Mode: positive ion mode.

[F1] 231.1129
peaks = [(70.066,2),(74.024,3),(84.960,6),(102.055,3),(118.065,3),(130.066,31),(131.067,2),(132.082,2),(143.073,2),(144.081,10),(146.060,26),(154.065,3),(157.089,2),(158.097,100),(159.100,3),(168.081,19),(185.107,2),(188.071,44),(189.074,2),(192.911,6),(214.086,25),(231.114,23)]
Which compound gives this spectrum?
[M+H]+, C13H14N2O2, CC1NC(C(=O)O)Cc2c1[nH]c1ccccc21, Tetrahydroharman-3-carboxylic acid [level 2] No standard was run, so an isomer is possible. (Alkaloids and derivatives / Harmala alkaloids). It comes off at 1.9 min.
Peak assignments: 231.114 C13H15N2O2+ precursor; 214.086 C13H12NO2+ (loss of NH3); 188.071 C11H10NO2+ (loss of C2H5N); 185.107 C12H13N2+ (loss of CH2O2); 168.081 C12H10N+ (loss of CH5NO2); 158.097 C11H12N+ (loss of C2H3NO2); 154.065 C11H8N+ (loss of C2H7NO2); 146.060 C9H8NO+ (loss of C4H7NO); 144.081 C10H10N+ (loss of C3H5NO2); 132.082 C9H10N+ (loss of C4H5NO2); 130.066 C9H8N+ indolylmethyl (quinolinium); 118.065 C8H8N+; 102.055 C4H8NO2+; 74.024 C2H4NO2+

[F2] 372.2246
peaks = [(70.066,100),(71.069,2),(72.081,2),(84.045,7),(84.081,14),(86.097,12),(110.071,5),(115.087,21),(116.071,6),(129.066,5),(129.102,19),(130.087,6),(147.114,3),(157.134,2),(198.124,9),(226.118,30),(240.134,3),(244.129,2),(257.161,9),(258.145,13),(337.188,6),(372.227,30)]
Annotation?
The ion is C16H30N5O5+. Likely class: Polypeptides. Confidence 1.00. It comes off at 2.2 min.
Peak assignments: 372.227 C16H30N5O5+ precursor; 337.188 C16H25N4O4+ (loss of H2O + NH3); 258.145 C11H20N3O4+; 257.161 C11H21N4O3+; 226.118 C10H16N3O3+; 198.124 C9H16N3O2+; 130.087 C6H12NO2+; 129.102 C6H13N2O+; 129.066 C5H9N2O2+; 116.071 C5H10NO2+; 115.087 C5H11N2O+; 110.071 C5H8N3+; 86.097 C5H12N+; 84.081 C5H10N+; 84.045 C4H6NO+; 70.066 C4H8N+

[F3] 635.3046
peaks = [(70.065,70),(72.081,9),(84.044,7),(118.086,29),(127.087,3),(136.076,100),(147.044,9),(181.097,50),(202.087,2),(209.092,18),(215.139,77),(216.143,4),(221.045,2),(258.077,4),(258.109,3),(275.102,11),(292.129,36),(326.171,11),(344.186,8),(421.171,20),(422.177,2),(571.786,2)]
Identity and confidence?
Likely formula C29H42N6O10 ([M+H]+, ion C29H43N6O10+). Likely class: Carboxylic acids and derivatives. Confidence 0.99. It comes off at 2.2 min.
Chance of each structure for C29H42N6O10 [M+H]+: CC(C)C(NC(=O)C1CCCN1C(=O)C(CCC(=O)O)NC(=O)C(CCC(N)=O)NC(=O)C(N)Cc1ccc(O)cc1)C(=O)O (in silico), p=0.23; not listed, p=0.77
Peak assignments: 421.171 C19H25N4O7+; 344.186 C20H26NO4+; 326.171 C15H24N3O5+; 292.129 C14H18N3O4+; 275.102 C14H15N2O4+; 215.139 C10H19N2O3+; 209.092 C10H13N2O3+; 181.097 C9H13N2O2+; 147.044 C9H7O2+; 136.076 C8H10NO+; 118.086 C5H12NO2+; 84.044 C4H6NO+; 72.081 C4H10N+; 70.065 C4H8N+

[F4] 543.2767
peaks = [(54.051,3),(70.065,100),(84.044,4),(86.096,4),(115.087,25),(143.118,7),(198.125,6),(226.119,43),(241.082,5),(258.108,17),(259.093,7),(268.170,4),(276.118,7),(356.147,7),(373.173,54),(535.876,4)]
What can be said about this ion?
Likely formula C23H38N6O9 ([M+H]+, ion C23H39N6O9+). Confidence 0.99. It comes off at 1.8 min.
Chance of each structure for C23H38N6O9 [M+H]+: CCC(C)C(NC(=O)CN)C(=O)N1CCCC1C(=O)NC(CCC(N)=O)C(=O)NC(CCC(=O)O)C(=O)O (in silico), p=0.10; CC(C)CC(NC(=O)CN)C(=O)N1CCCC1C(=O)NC(CCC(N)=O)C(=O)NC(CCC(=O)O)C(=O)O (in silico), p=0.07; not listed, p=0.83
Peak assignments: 373.173 C15H25N4O7+; 259.093 C10H15N2O6+; 258.108 C10H16N3O5+; 241.082 C10H13N2O5+; 226.119 C10H16N3O3+; 143.118 C7H15N2O+; 115.087 C5H11N2O+; 86.096 C5H12N+; 84.044 C4H6NO+; 70.065 C4H8N+

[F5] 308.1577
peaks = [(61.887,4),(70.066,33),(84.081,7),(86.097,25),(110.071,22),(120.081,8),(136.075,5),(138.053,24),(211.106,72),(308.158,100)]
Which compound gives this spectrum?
Likely formula C13H23N3O4 ([M+Na]+, ion C13H23N3NaO4+). Confidence 0.93. It comes off at 1.9 min.
Peak assignments: 308.158 C13H23N3NaO4+ precursor; 211.106 C8H16N2NaO3+ (loss of C5H7NO); 138.053 C5H9NNaO2+; 136.075 C8H10NO+; 120.081 C8H10N+; 110.071 C5H8N3+; 86.097 C5H12N+; 84.081 C5H10N+; 70.066 C4H8N+

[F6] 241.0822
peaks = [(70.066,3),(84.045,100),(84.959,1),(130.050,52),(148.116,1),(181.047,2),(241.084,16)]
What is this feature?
The ion is C10H13N2O5+. Likely class: Carboxylic acids and derivatives. Confidence 0.99. It comes off at 1.9 min.
Chance of each structure for C10H14N2O6 [M+H-H2O]+: PyroGlu-Glu, O=C(O)CCC(NC(=O)C1CCC(=O)N1)C(=O)O, p=0.21; O=C(O)CCC1N=C(O)C(CCC(=O)O)N=C1O, p=0.04; NC(CCC(=O)O)C(=O)N1C(=O)CCC1C(=O)O (in silico), p=0.03; not listed, p=0.72
Peak assignments: 241.084 C10H13N2O5+ precursor; 130.050 C5H8NO3+; 84.045 C4H6NO+

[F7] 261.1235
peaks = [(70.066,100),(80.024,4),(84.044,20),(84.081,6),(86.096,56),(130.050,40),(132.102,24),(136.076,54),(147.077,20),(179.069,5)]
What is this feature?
The ion is C14H17N2O3+. Likely class: Carboxylic acids and derivatives. Confidence 1.00. It comes off at 1.2 min.
Peak assignments: 147.077 C5H11N2O3+; 136.076 C8H10NO+; 130.050 C5H8NO3+; 86.096 C5H12N+; 84.081 C5H10N+; 84.044 C4H6NO+; 70.066 C4H8N+

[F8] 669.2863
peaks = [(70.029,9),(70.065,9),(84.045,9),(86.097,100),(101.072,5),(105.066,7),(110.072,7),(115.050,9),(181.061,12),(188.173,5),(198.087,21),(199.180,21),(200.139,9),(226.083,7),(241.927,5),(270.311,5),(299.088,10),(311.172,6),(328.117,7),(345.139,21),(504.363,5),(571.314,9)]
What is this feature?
Likely formula C25H45N6O13P ([M+H]+, ion C25H46N6O13P+). Likely class: Carboxylic acids and derivatives. Confidence 0.97. It comes off at 1.9 min.
Chance of each structure for C25H45N6O13P [M+H]+: Alphostatin, CCC(C)C(N)C(=O)NC(C(=O)NC(COP(=O)(O)O)C(=O)NC(CCC(N)=O)C(=O)NC(CCC(=O)O)C(=O)O)C(C)CC, p=0.28; CCC(C)C(N)C(=O)NC(C(=O)OC(=O)C(CCC(=O)OP(=O)(O)O)NC(=O)C(CCC(N)=O)NC(=O)C(N)CO)C(C)CC, p=0.21; not listed, p=0.51
Peak assignments: 311.172 C14H23N4O4+; 200.139 C9H18N3O2+; 199.180 C11H23N2O+; 198.087 C8H12N3O3+; 181.061 C8H9N2O3+; 115.050 C4H7N2O2+; 110.072 C5H8N3+; 105.066 C3H9N2O2+; 86.097 C5H12N+; 84.045 C4H6NO+; 70.065 C4H8N+; 70.029 C3H4NO+

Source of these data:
Source: Homo sapiens
Mass spectrometer: Q Exactive
Extract: 80% methanol
Material: saliva
Time: waking
Dataset: SEED - Saliva Dataset
Tags: saliva, human, SEED
Repository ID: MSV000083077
